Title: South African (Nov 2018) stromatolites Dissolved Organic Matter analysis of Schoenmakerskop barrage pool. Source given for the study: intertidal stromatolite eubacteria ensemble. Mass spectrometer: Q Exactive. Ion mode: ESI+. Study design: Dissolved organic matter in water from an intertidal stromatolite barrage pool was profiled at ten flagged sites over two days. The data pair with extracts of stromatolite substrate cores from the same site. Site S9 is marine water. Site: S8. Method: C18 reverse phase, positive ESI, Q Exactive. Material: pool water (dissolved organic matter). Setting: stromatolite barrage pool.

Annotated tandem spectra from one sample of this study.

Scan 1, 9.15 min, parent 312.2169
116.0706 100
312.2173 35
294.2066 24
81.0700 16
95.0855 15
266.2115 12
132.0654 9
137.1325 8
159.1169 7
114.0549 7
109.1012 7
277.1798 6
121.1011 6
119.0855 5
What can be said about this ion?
The ion is C17H30NO4+. Likely class: Carboxylic acids and derivatives.
Assigned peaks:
  312.2173 C17H30NO4+ (precursor)
  294.2066 C17H28NO3+ loss of H2O
  277.1798 C17H25O3+ loss of H2O + NH3
  266.2115 C16H28NO2+ loss of CH2O2
  159.1169 C12H15+
  137.1325 C10H17+
  132.0654 C5H10NO3+
  119.0855 C9H11+
  116.0706 C5H10NO2+
  114.0549 C5H8NO2+
  109.1012 C8H13+
  95.0855 C7H11+
  81.0700 C6H9+

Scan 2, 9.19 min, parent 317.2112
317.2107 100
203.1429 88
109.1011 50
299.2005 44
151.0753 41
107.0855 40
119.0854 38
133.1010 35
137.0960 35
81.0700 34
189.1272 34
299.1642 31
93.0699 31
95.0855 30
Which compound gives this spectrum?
Level 3: related to the [M+H]+ ion of Eremofortin B, C=C(C)C1CC2(C)C(=CC1=O)C1OC1C(O)C2C, with +C5H8 (+68.0626 Da). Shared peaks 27, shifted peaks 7. So [M+H]+ of C20H28O3. The scaffold is a hypothesis.
Assigned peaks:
  317.2107 C20H29O3+ (precursor)
  203.1429 C14H19O+
  189.1272 C13H17O+
  151.0753 C9H11O2+
  137.0960 C9H13O+
  119.0854 C9H11+
  107.0855 C8H11+
  95.0855 C7H11+
  93.0699 C7H9+
  81.0700 C6H9+

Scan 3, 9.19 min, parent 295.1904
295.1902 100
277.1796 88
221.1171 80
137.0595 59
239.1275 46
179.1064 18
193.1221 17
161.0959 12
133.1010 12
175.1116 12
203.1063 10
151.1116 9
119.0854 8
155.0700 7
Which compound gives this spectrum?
The ion is C17H27O4+.
Assigned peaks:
  295.1902 C17H27O4+ (precursor)
  277.1796 C17H25O3+ loss of H2O
  239.1275 C13H19O4+ loss of C4H8
  221.1171 C13H17O3+ loss of C4H10O
  193.1221 C12H17O2+
  179.1064 C11H15O2+
  175.1116 C12H15O+
  161.0959 C11H13O+
  155.0700 C8H11O3+
  151.1116 C10H15O+
  137.0595 C8H9O2+
  119.0854 C9H11+

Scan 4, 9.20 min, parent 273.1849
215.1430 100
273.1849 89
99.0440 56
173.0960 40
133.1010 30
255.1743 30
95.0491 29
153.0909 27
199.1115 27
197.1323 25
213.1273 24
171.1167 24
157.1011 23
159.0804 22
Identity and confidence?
The ion is C18H25O2+.
Assigned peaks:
  273.1849 C18H25O2+ (precursor)
  255.1743 C18H23O+ loss of H2O
  215.1430 C15H19O+ loss of C3H6O
  213.1273 C15H17O+ loss of C3H8O
  199.1115 C14H15O+ loss of C4H10O
  197.1323 C15H17+ loss of C3H8O2
  173.0960 C12H13O+
  171.1167 C13H15+
  159.0804 C11H11O+
  157.1011 C12H13+
  153.0909 C9H13O2+
  99.0440 C5H7O2+
  95.0491 C6H7O+

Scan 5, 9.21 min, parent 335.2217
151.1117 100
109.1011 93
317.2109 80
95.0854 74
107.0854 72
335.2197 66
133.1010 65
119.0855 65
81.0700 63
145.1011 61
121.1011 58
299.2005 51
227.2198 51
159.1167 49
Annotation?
Level 3: related to the [M+H-2H2O]+ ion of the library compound, CC1CCC2(CO)C(C(=O)O)=CCCC2C1(C)CCC(CO)CCO, with +O (+15.9949 Da). (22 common, 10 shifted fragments) That gives C20H31O4+. The link is tentative.
Assigned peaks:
  335.2197 C20H31O4+ (precursor)
  317.2109 C20H29O3+ loss of H2O
  299.2005 C20H27O2+ loss of 2 H2O
  159.1167 C12H15+
  151.1117 C10H15O+
  145.1011 C11H13+
  119.0855 C9H11+
  109.1011 C8H13+
  107.0854 C8H11+
  95.0854 C7H11+
  81.0700 C6H9+

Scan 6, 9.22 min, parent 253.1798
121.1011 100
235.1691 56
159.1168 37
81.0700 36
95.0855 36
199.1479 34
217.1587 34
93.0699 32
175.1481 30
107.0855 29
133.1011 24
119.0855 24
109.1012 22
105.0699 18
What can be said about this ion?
C15H25O3+; most likely C15H24O3 as [M+H]+. No structure assigned.
Ranked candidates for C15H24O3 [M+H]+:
  tricinonoic acid, C=C(C=CC(CCC(C)=O)C(C)C)CCC(=O)O, p=15%
  7-methylidene-10-oxo-4-propan-2-ylundec-5-enoic acid, C=C(C=CC(CCC(=O)O)C(C)C)CCC(C)=O, p=8%
  not listed, p=77%
Assigned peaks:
  235.1691 C15H23O2+ loss of H2O
  217.1587 C15H21O+ loss of 2 H2O
  199.1479 C15H19+ loss of 3 H2O
  175.1481 C13H19+ loss of C2H6O3
  159.1168 C12H15+ loss of C3H10O3
  119.0855 C9H11+
  109.1012 C8H13+
  107.0855 C8H11+
  105.0699 C8H9+
  95.0855 C7H11+
  93.0699 C7H9+
  81.0700 C6H9+

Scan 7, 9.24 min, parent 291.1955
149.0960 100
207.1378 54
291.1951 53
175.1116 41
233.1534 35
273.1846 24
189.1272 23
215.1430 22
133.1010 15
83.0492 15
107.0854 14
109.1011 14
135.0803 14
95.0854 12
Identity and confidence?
The ion is C18H27O3+.
Assigned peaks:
  291.1951 C18H27O3+ (precursor)
  273.1846 C18H25O2+ loss of H2O
  233.1534 C15H21O2+ loss of C3H6O
  215.1430 C15H19O+ loss of C3H8O2
  207.1378 C13H19O2+ loss of C5H8O
  189.1272 C13H17O+
  175.1116 C12H15O+
  149.0960 C10H13O+
  135.0803 C9H11O+
  109.1011 C8H13+
  107.0854 C8H11+
  95.0854 C7H11+
  83.0492 C5H7O+

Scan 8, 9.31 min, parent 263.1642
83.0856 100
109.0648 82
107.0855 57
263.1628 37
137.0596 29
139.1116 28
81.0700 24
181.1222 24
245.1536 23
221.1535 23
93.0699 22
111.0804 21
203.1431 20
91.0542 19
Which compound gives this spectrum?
The ion is C16H23O3+.
Assigned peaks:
  263.1628 C16H23O3+ (precursor)
  245.1536 C16H21O2+ loss of H2O
  221.1535 C14H21O2+ loss of C2H2O
  203.1431 C14H19O+ loss of C2H4O2
  181.1222 C11H17O2+ loss of C5H6O
  139.1116 C9H15O+
  137.0596 C8H9O2+
  111.0804 C7H11O+
  109.0648 C7H9O+
  107.0855 C8H11+
  93.0699 C7H9+
  91.0542 C7H7+
  83.0856 C6H11+
  81.0700 C6H9+

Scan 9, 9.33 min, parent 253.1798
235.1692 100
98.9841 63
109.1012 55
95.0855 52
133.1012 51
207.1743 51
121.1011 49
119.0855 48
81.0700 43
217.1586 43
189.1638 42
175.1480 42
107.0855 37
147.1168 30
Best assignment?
The ion is C15H25O3+.
Assigned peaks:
  235.1692 C15H23O2+ loss of H2O
  217.1586 C15H21O+ loss of 2 H2O
  207.1743 C14H23O+ loss of CH2O2
  189.1638 C14H21+ loss of CH2O2 + H2O
  175.1480 C13H19+ loss of C2H6O3
  147.1168 C11H15+
  119.0855 C9H11+
  109.1012 C8H13+
  107.0855 C8H11+
  95.0855 C7H11+
  81.0700 C6H9+

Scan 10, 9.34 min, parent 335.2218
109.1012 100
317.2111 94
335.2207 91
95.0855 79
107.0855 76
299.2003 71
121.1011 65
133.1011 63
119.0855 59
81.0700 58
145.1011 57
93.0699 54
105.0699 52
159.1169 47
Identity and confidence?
The ion is C20H31O4+.
Assigned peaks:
  335.2207 C20H31O4+ (precursor)
  317.2111 C20H29O3+ loss of H2O
  299.2003 C20H27O2+ loss of 2 H2O
  159.1169 C12H15+
  145.1011 C11H13+
  119.0855 C9H11+
  109.1012 C8H13+
  107.0855 C8H11+
  105.0699 C8H9+
  95.0855 C7H11+
  93.0699 C7H9+
  81.0700 C6H9+

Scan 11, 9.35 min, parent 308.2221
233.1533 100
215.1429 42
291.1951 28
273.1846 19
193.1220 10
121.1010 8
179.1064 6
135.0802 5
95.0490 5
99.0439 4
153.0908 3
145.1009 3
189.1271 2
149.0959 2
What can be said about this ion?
The ion is C18H30NO3+.
Assigned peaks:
  291.1951 C18H27O3+ loss of NH3
  273.1846 C18H25O2+ loss of H2O + NH3
  233.1533 C15H21O2+ loss of C3H9NO
  215.1429 C15H19O+ loss of C3H11NO2
  193.1220 C12H17O2+
  179.1064 C11H15O2+
  135.0802 C9H11O+
  99.0439 C5H7O2+
  95.0490 C6H7O+

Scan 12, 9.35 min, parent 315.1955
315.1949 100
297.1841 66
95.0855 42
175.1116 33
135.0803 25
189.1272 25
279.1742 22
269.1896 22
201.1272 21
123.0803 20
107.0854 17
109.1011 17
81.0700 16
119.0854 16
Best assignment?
The ion is C20H27O3+.
Assigned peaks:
  315.1949 C20H27O3+ (precursor)
  297.1841 C20H25O2+ loss of H2O
  279.1742 C20H23O+ loss of 2 H2O
  269.1896 C19H25O+ loss of CH2O2
  201.1272 C14H17O+
  189.1272 C13H17O+
  175.1116 C12H15O+
  135.0803 C9H11O+
  123.0803 C8H11O+
  119.0854 C9H11+
  109.1011 C8H13+
  107.0854 C8H11+
  95.0855 C7H11+
  81.0700 C6H9+

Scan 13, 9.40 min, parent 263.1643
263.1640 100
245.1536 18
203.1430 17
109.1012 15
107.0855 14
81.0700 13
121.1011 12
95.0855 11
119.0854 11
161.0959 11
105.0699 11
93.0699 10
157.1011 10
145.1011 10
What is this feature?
Level 3: related to the [M+H-H2O]+ ion of Walleminone, C=C1CC(O)C(O)C(C)C(=O)CC2C1CC2(C)C, with +CO (+27.9949 Da). (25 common, 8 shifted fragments) Ion formula C16H23O3+. The scaffold is a hypothesis.
Assigned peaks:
  263.1640 C16H23O3+ (precursor)
  245.1536 C16H21O2+ loss of H2O
  203.1430 C14H19O+ loss of C2H4O2
  161.0959 C11H13O+
  157.1011 C12H13+
  145.1011 C11H13+
  119.0854 C9H11+
  109.1012 C8H13+
  107.0855 C8H11+
  105.0699 C8H9+
  95.0855 C7H11+
  93.0699 C7H9+
  81.0700 C6H9+

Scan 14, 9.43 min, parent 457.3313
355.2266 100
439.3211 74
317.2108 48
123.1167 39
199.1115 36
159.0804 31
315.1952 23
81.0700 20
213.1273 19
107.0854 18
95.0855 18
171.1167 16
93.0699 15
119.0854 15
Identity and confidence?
The ion is C29H45O4+.
Assigned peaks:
  439.3211 C29H43O3+ loss of H2O
  355.2266 C23H31O3+
  317.2108 C20H29O3+
  315.1952 C20H27O3+
  213.1273 C15H17O+
  199.1115 C14H15O+
  171.1167 C13H15+
  159.0804 C11H11O+
  123.1167 C9H15+
  119.0854 C9H11+
  107.0854 C8H11+
  95.0855 C7H11+
  93.0699 C7H9+
  81.0700 C6H9+

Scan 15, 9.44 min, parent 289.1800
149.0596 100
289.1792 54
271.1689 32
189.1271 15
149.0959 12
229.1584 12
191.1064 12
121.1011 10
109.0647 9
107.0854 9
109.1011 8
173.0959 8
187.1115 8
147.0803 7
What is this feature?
The ion is C18H25O3+.
Assigned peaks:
  289.1792 C18H25O3+ (precursor)
  271.1689 C18H23O2+ loss of H2O
  229.1584 C16H21O+ loss of C2H4O2
  191.1064 C12H15O2+ loss of C6H10O
  189.1271 C13H17O+
  187.1115 C13H15O+
  173.0959 C12H13O+
  149.0959 C10H13O+
  149.0596 C9H9O2+
  147.0803 C10H11O+
  109.1011 C8H13+
  109.0647 C7H9O+
  107.0854 C8H11+

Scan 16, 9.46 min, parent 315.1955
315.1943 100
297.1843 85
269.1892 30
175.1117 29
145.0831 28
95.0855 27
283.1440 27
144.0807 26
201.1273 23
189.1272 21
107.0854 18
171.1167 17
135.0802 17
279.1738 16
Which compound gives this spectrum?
The ion is C20H27O3+.
Assigned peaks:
  315.1943 C20H27O3+ (precursor)
  297.1843 C20H25O2+ loss of H2O
  279.1738 C20H23O+ loss of 2 H2O
  269.1892 C19H25O+ loss of CH2O2
  201.1273 C14H17O+
  189.1272 C13H17O+
  175.1117 C12H15O+
  171.1167 C13H15+
  135.0802 C9H11O+
  107.0854 C8H11+
  95.0855 C7H11+

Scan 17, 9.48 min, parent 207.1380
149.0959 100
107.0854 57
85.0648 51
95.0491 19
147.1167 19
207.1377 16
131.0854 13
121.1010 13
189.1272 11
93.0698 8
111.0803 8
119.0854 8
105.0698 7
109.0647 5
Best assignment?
The ion is C13H19O2+.
Assigned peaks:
  207.1377 C13H19O2+ (precursor)
  189.1272 C13H17O+ loss of H2O
  149.0959 C10H13O+ loss of C3H6O
  147.1167 C11H15+ loss of C2H4O2
  131.0854 C10H11+ loss of C3H8O2
  119.0854 C9H11+ loss of C4H8O2
  111.0803 C7H11O+ loss of C6H8O
  109.0647 C7H9O+ loss of C6H10O
  107.0854 C8H11+
  105.0698 C8H9+
  95.0491 C6H7O+
  93.0698 C7H9+
  85.0648 C5H9O+

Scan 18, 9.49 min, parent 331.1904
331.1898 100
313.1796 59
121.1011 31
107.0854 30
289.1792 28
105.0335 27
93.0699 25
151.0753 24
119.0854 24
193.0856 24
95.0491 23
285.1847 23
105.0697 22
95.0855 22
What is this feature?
The ion is C20H27O4+.
Assigned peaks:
  331.1898 C20H27O4+ (precursor)
  313.1796 C20H25O3+ loss of H2O
  289.1792 C18H25O3+ loss of C2H2O
  285.1847 C19H25O2+ loss of CH2O2
  193.0856 C11H13O3+
  151.0753 C9H11O2+
  119.0854 C9H11+
  107.0854 C8H11+
  105.0697 C8H9+
  105.0335 C7H5O+
  95.0855 C7H11+
  95.0491 C6H7O+
  93.0699 C7H9+

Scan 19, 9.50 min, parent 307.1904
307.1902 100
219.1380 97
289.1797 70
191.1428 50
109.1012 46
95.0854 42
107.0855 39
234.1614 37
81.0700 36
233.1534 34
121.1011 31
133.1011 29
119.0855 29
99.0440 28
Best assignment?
The ion is C18H27O4+.
Assigned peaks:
  307.1902 C18H27O4+ (precursor)
  289.1797 C18H25O3+ loss of H2O
  234.1614 C15H22O2+•
  233.1534 C15H21O2+ loss of C3H6O2
  219.1380 C14H19O2+ loss of C4H8O2
  191.1428 C13H19O+
  119.0855 C9H11+
  109.1012 C8H13+
  107.0855 C8H11+
  99.0440 C5H7O2+
  95.0854 C7H11+
  81.0700 C6H9+

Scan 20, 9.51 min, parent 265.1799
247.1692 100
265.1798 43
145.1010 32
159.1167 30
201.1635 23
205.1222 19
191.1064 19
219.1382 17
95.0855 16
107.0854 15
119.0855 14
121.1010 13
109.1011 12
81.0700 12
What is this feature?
C16H25O3+; most likely C16H24O3 as [M+H]+. No structure assigned.
Assigned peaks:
  265.1798 C16H25O3+ (precursor)
  247.1692 C16H23O2+ loss of H2O
  219.1382 C14H19O2+ loss of C2H6O
  205.1222 C13H17O2+ loss of C3H8O
  201.1635 C15H21+ loss of CH2O2 + H2O
  191.1064 C12H15O2+ loss of C4H10O
  159.1167 C12H15+
  145.1010 C11H13+
  119.0855 C9H11+
  109.1011 C8H13+
  107.0854 C8H11+
  95.0855 C7H11+
  81.0700 C6H9+

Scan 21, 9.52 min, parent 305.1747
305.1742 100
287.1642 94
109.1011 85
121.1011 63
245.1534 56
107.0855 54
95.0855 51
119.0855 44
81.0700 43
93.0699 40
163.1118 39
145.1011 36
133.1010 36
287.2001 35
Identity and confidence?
The ion is C18H25O4+.
Assigned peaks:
  305.1742 C18H25O4+ (precursor)
  287.1642 C18H23O3+ loss of H2O
  245.1534 C16H21O2+ loss of C2H4O2
  163.1118 C11H15O+
  145.1011 C11H13+
  119.0855 C9H11+
  109.1011 C8H13+
  107.0855 C8H11+
  95.0855 C7H11+
  93.0699 C7H9+
  81.0700 C6H9+

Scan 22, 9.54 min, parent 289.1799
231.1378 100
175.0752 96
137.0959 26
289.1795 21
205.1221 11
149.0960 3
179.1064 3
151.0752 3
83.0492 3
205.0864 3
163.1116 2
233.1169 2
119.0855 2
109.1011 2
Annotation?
The ion is C18H25O3+.
Assigned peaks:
  289.1795 C18H25O3+ (precursor)
  231.1378 C15H19O2+ loss of C3H6O
  205.1221 C13H17O2+ loss of C5H8O
  175.0752 C11H11O2+
  137.0959 C9H13O+

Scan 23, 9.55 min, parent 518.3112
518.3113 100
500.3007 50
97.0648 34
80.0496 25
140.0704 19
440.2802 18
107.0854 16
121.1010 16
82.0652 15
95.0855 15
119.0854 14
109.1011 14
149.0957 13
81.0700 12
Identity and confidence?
The ion is C29H44NO7+.
Assigned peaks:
  518.3113 C29H44NO7+ (precursor)
  500.3007 C29H42NO6+ loss of H2O
  440.2802 C27H38NO4+ loss of C2H6O3
  149.0957 C10H13O+
  140.0704 C7H10NO2+
  119.0854 C9H11+
  109.1011 C8H13+
  107.0854 C8H11+
  97.0648 C6H9O+
  95.0855 C7H11+
  82.0652 C5H8N+
  81.0700 C6H9+
  80.0496 C5H6N+

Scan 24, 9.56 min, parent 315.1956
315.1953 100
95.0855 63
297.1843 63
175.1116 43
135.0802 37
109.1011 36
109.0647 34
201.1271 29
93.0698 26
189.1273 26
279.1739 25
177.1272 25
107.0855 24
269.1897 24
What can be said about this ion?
The ion is C20H27O3+.
Assigned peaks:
  315.1953 C20H27O3+ (precursor)
  297.1843 C20H25O2+ loss of H2O
  279.1739 C20H23O+ loss of 2 H2O
  269.1897 C19H25O+ loss of CH2O2
  201.1271 C14H17O+
  189.1273 C13H17O+
  177.1272 C12H17O+
  175.1116 C12H15O+
  135.0802 C9H11O+
  109.1011 C8H13+
  109.0647 C7H9O+
  107.0855 C8H11+
  95.0855 C7H11+
  93.0698 C7H9+

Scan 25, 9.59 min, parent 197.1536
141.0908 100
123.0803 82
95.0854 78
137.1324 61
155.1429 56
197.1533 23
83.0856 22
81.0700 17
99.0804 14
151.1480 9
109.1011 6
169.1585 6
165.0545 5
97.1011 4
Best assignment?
The ion is C12H21O2+.
Assigned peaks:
  197.1533 C12H21O2+ (precursor)
  169.1585 C11H21O+ loss of CO
  155.1429 C10H19O+ loss of C2H2O
  151.1480 C11H19+ loss of CH2O2
  141.0908 C8H13O2+ loss of C4H8
  137.1324 C10H17+ loss of C2H4O2
  123.0803 C8H11O+ loss of C4H10O
  109.1011 C8H13+ loss of C4H8O2
  99.0804 C6H11O+ loss of C6H10O
  95.0854 C7H11+
  83.0856 C6H11+
  81.0700 C6H9+

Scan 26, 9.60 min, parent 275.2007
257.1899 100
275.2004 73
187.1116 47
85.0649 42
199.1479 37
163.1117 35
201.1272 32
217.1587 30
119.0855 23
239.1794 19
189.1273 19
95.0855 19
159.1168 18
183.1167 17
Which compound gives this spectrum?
The ion is C18H27O2+.
Assigned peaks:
  275.2004 C18H27O2+ (precursor)
  257.1899 C18H25O+ loss of H2O
  239.1794 C18H23+ loss of 2 H2O
  217.1587 C15H21O+ loss of C3H6O
  201.1272 C14H17O+ loss of C4H10O
  199.1479 C15H19+ loss of C3H8O2
  189.1273 C13H17O+ loss of C5H10O
  187.1116 C13H15O+ loss of C5H12O
  163.1117 C11H15O+
  159.1168 C12H15+
  119.0855 C9H11+
  95.0855 C7H11+
  85.0649 C5H9O+

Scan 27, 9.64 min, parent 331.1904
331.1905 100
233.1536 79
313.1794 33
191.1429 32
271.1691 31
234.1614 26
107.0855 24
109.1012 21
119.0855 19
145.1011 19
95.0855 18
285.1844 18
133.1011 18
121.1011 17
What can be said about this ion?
The ion is C20H27O4+.
Assigned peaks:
  331.1905 C20H27O4+ (precursor)
  313.1794 C20H25O3+ loss of H2O
  285.1844 C19H25O2+ loss of CH2O2
  271.1691 C18H23O2+ loss of C2H4O2
  234.1614 C15H22O2+•
  233.1536 C15H21O2+ loss of C5H6O2
  191.1429 C13H19O+
  145.1011 C11H13+
  119.0855 C9H11+
  109.1012 C8H13+
  107.0855 C8H11+
  95.0855 C7H11+

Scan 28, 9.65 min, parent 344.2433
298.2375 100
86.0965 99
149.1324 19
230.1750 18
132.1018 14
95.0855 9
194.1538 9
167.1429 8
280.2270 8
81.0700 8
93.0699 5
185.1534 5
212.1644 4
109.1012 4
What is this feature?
C18H34NO5+; most likely C18H33NO5 as [M+H]+. No structure assigned.
Assigned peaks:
  298.2375 C17H32NO3+ loss of CH2O2
  280.2270 C17H30NO2+ loss of CH2O2 + H2O
  230.1750 C12H24NO3+
  212.1644 C12H22NO2+
  194.1538 C12H20NO+
  185.1534 C11H21O2+
  167.1429 C11H19O+
  149.1324 C11H17+
  132.1018 C6H14NO2+
  109.1012 C8H13+
  95.0855 C7H11+
  93.0699 C7H9+
  86.0965 C5H12N+
  81.0700 C6H9+

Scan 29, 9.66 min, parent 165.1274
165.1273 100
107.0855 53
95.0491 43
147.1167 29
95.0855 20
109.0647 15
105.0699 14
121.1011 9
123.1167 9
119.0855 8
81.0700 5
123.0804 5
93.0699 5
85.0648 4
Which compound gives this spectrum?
The ion is C11H17O+.
Assigned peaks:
  165.1273 C11H17O+ (precursor)
  147.1167 C11H15+ loss of H2O
  123.1167 C9H15+ loss of C2H2O
  123.0804 C8H11O+ loss of C3H6
  119.0855 C9H11+ loss of C2H6O
  109.0647 C7H9O+ loss of C4H8
  107.0855 C8H11+ loss of C3H6O
  105.0699 C8H9+ loss of C3H8O
  95.0855 C7H11+ loss of C4H6O
  95.0491 C6H7O+ loss of C5H10
  93.0699 C7H9+ loss of C4H8O
  85.0648 C5H9O+ loss of C6H8
  81.0700 C6H9+ loss of C5H8O

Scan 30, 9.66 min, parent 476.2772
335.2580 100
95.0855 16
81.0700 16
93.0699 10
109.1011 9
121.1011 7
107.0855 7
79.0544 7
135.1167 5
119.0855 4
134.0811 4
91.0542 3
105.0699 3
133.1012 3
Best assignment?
Lipid: LPE 18:3 (C23H42NO7P, [M+H]+).
Assigned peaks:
  335.2580 C21H35O3+
  135.1167 C10H15+
  134.0811 C5H12NO3+
  119.0855 C9H11+
  109.1011 C8H13+
  107.0855 C8H11+
  95.0855 C7H11+
  93.0699 C7H9+
  81.0700 C6H9+
  79.0544 C6H7+

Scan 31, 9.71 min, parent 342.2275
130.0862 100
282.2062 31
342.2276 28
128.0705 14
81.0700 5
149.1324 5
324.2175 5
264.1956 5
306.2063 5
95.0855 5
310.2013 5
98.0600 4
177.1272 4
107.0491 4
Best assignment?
The ion is C18H32NO5+. Likely class: Carboxylic acids and derivatives.
Assigned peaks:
  342.2276 C18H32NO5+ (precursor)
  324.2175 C18H30NO4+ loss of H2O
  310.2013 C17H28NO4+ loss of CH4O
  306.2063 C18H28NO3+ loss of 2 H2O
  282.2062 C16H28NO3+ loss of C2H4O2
  264.1956 C16H26NO2+ loss of C2H6O3
  177.1272 C12H17O+
  149.1324 C11H17+
  130.0862 C6H12NO2+
  128.0705 C6H10NO2+
  107.0491 C7H7O+
  98.0600 C5H8NO+
  95.0855 C7H11+
  81.0700 C6H9+

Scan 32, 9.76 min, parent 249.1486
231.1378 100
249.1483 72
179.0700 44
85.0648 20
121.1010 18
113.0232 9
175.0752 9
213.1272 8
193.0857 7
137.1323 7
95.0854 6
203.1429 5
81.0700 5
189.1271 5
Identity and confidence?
C15H21O3+; most likely C15H20O3 as [M+H]+. No structure assigned.
Assigned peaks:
  249.1483 C15H21O3+ (precursor)
  231.1378 C15H19O2+ loss of H2O
  213.1272 C15H17O+ loss of 2 H2O
  203.1429 C14H19O+ loss of CH2O2
  193.0857 C11H13O3+ loss of C4H8
  189.1271 C13H17O+ loss of C2H4O2
  179.0700 C10H11O3+ loss of C5H10
  175.0752 C11H11O2+ loss of C4H10O
  137.1323 C10H17+
  113.0232 C5H5O3+
  95.0854 C7H11+
  85.0648 C5H9O+
  81.0700 C6H9+

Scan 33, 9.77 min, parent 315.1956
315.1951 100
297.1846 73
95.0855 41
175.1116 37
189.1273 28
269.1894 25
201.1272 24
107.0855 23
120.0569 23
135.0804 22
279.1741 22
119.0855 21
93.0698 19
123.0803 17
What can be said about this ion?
The ion is C20H27O3+.
Assigned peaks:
  315.1951 C20H27O3+ (precursor)
  297.1846 C20H25O2+ loss of H2O
  279.1741 C20H23O+ loss of 2 H2O
  269.1894 C19H25O+ loss of CH2O2
  201.1272 C14H17O+
  189.1273 C13H17O+
  175.1116 C12H15O+
  135.0804 C9H11O+
  123.0803 C8H11O+
  120.0569 C8H8O+•
  119.0855 C9H11+
  107.0855 C8H11+
  95.0855 C7H11+
  93.0698 C7H9+
